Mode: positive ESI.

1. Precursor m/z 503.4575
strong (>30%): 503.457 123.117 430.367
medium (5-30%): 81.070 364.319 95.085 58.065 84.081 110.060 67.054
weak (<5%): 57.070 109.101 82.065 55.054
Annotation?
Composition C32H59N2O2+; not identified further. Estimated probability 0.99. Elutes at 7.9 min.
Peaks:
- 55.054: C4H7+
- 57.070: C4H9+
- 58.065: C3H8N+
- 67.054: C5H7+
- 81.070: C6H9+
- 82.065: C5H8N+
- 84.081: C5H10N+
- 95.085: C7H11+
- 109.101: C8H13+
- 110.060: C6H8NO+
- 123.117: C9H15+
- 430.367: C28H48NO2+
- 503.457: precursor

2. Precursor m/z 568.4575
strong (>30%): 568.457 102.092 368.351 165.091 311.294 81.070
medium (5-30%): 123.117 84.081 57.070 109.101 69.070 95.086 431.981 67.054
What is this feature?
Composition C33H62NO6+; not identified further. Class: Fatty Acyls. Estimated probability 0.99. Elutes at 7.8 min.
Peaks:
- 57.070: C4H9+
- 67.054: C5H7+
- 69.070: C5H9+
- 81.070: C6H9+
- 84.081: C5H10N+
- 95.086: C7H11+
- 102.092: C5H12NO+
- 109.101: C8H13+
- 123.117: C9H15+
- 165.091: C10H13O2+
- 311.294: C20H39O2+
- 368.351: C23H46NO2+
- 568.457: precursor

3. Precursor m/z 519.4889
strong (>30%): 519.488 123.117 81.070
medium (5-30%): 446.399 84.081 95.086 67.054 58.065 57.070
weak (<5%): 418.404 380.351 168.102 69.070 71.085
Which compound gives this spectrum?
Likely formula C33H62N2O2 ([M+H]+, ion C33H63N2O2+). Estimated probability 0.91. Elutes at 8.2 min.
Chance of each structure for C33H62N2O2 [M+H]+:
- CCCCCCCCCCCCCCCCCCCCC1CC(=O)N(C2CC(C)(C)NC(C)(C)C2)C1=O (in silico): 0.19
- CCCCCCCCCCC1(CCCCCCCCCC)CC(=O)N(C2CC(C)(C)NC(C)(C)C2)C1=O: 0.05
- something else: 0.76
Peaks:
- 57.070: C4H9+
- 58.065: C3H8N+
- 67.054: C5H7+
- 69.070: C5H9+
- 71.085: C5H11+
- 81.070: C6H9+
- 84.081: C5H10N+
- 95.086: C7H11+
- 123.117: C9H15+
- 168.102: C9H14NO2+
- 380.351: C24H46NO2+
- 418.404: C28H52NO+
- 446.399: C29H52NO2+
- 519.488: precursor

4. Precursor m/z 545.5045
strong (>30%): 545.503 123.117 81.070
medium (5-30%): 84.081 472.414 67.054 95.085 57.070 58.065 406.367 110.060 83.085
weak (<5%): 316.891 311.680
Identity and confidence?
Likely formula C35H64N2O2 ([M+H]+, ion C35H65N2O2+). Estimated probability 0.71. Elutes at 8.3 min.
Chance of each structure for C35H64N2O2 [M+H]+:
- CCCCCCCCCCCCCCCCCCCCC=CC1CC(=O)N(C2CC(C)(C)NC(C)(C)C2)C1=O (in silico): 0.20
- something else: 0.80
Peaks:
- 57.070: C4H9+
- 58.065: C3H8N+
- 67.054: C5H7+
- 81.070: C6H9+
- 83.085: C6H11+
- 84.081: C5H10N+
- 95.085: C7H11+
- 110.060: C6H8NO+
- 123.117: C9H15+
- 406.367: C26H48NO2+
- 472.414: C31H54NO2+
- 545.503: precursor

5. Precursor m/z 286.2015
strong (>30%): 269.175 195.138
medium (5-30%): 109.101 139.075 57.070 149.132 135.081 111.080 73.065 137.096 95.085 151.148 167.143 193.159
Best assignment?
Composition C15H28NO4+; not identified further. Estimated probability 1.00. Elutes at 6.7 min.
Peaks:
- 57.070: C4H9+
- 73.065: C4H9O+
- 95.085: C7H11+
- 109.101: C8H13+
- 111.080: C7H11O+
- 135.081: C9H11O+
- 137.096: C9H13O+
- 139.075: C8H11O2+
- 149.132: C11H17+
- 151.148: C11H19+
- 167.143: C11H19O+
- 193.159: C13H21O+
- 195.138: C12H19O2+
- 269.175: C15H25O4+

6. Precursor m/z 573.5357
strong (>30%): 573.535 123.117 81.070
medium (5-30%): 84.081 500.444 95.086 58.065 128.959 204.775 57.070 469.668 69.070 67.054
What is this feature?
Best formula C37H68N2O2 as [M+H]+; not identified further. Elutes at 8.4 min.
Peaks:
- 57.070: C4H9+
- 58.065: C3H8N+
- 67.054: C5H7+
- 69.070: C5H9+
- 81.070: C6H9+
- 84.081: C5H10N+
- 95.086: C7H11+
- 123.117: C9H15+
- 500.444: C33H58NO2+
- 573.535: precursor

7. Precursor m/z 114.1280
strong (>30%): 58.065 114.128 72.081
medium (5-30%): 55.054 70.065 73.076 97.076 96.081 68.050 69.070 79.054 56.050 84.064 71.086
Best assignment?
Likely formula C7H15N ([M+H]+, ion C7H16N+). Estimated probability 0.97. Elutes at 8.6 min.
Peaks:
- 55.054: C4H7+
- 56.050: C3H6N+
- 58.065: C3H8N+
- 69.070: C5H9+
- 70.065: C4H8N+
- 71.086: C5H11+
- 72.081: C4H10N+
- 114.128: precursor

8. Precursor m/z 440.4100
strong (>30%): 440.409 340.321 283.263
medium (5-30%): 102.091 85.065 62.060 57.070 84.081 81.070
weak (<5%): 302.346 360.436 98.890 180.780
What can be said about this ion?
Likely formula C27H53NO3 ([M+H]+, ion C27H54NO3+). Class: Fatty Acyls. Estimated probability 0.96. Elutes at 7.3 min.
Chance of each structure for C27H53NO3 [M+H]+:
- CCCCCCCCCCCCCCCC(=O)OCCN1C(C)(C)CC(O)CC1(C)C (in silico): 0.20
- something else: 0.80
Peaks:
- 57.070: C4H9+
- 62.060: C2H8NO+
- 81.070: C6H9+
- 84.081: C5H10N+
- 85.065: C5H9O+
- 102.091: C5H12NO+
- 283.263: C18H35O2+
- 340.321: C21H42NO2+
- 440.409: precursor

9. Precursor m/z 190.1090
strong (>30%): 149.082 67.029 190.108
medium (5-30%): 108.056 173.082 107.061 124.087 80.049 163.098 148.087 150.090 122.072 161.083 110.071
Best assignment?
Composition C9H12N5+; not identified further. Estimated probability 0.99. Elutes at 9.9 min.
Peaks:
- 67.029: C3H3N2+
- 80.049: C5H6N+
- 107.061: C6H7N2+
- 108.056: C5H6N3+
- 110.071: C5H8N3+
- 122.072: C6H8N3+
- 124.087: C6H10N3+
- 148.087: C8H10N3+
- 149.082: C7H9N4+
- 161.083: C8H9N4+
- 163.098: C8H11N4+
- 173.082: C9H9N4+
- 190.108: precursor

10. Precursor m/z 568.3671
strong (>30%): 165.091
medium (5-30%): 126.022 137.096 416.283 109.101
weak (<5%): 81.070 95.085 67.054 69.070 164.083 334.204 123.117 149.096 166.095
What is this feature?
Likely formula C31H53NO6S ([M+H]+, ion C31H54NO6S+). Class: Prenol lipids. Estimated probability 0.94. Elutes at 7.5 min.
Chance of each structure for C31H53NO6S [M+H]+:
- Cc1c(C)c2c(c(C)c1O)CCC(C)(CCCC(C)CCCC(C)CCCC(C)C(=O)NCCS(=O)(=O)O)O2 (in silico): 0.19
- something else: 0.81
Peaks:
- 67.054: C5H7+
- 81.070: C6H9+
- 95.085: C7H11+
- 109.101: C8H13+
- 126.022: C2H8NO3S+
- 137.096: C9H13O+
- 165.091: C10H13O2+
- 416.283: C22H42NO4S+

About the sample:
Instrument: Q Exactive
Run type: blank
Dataset: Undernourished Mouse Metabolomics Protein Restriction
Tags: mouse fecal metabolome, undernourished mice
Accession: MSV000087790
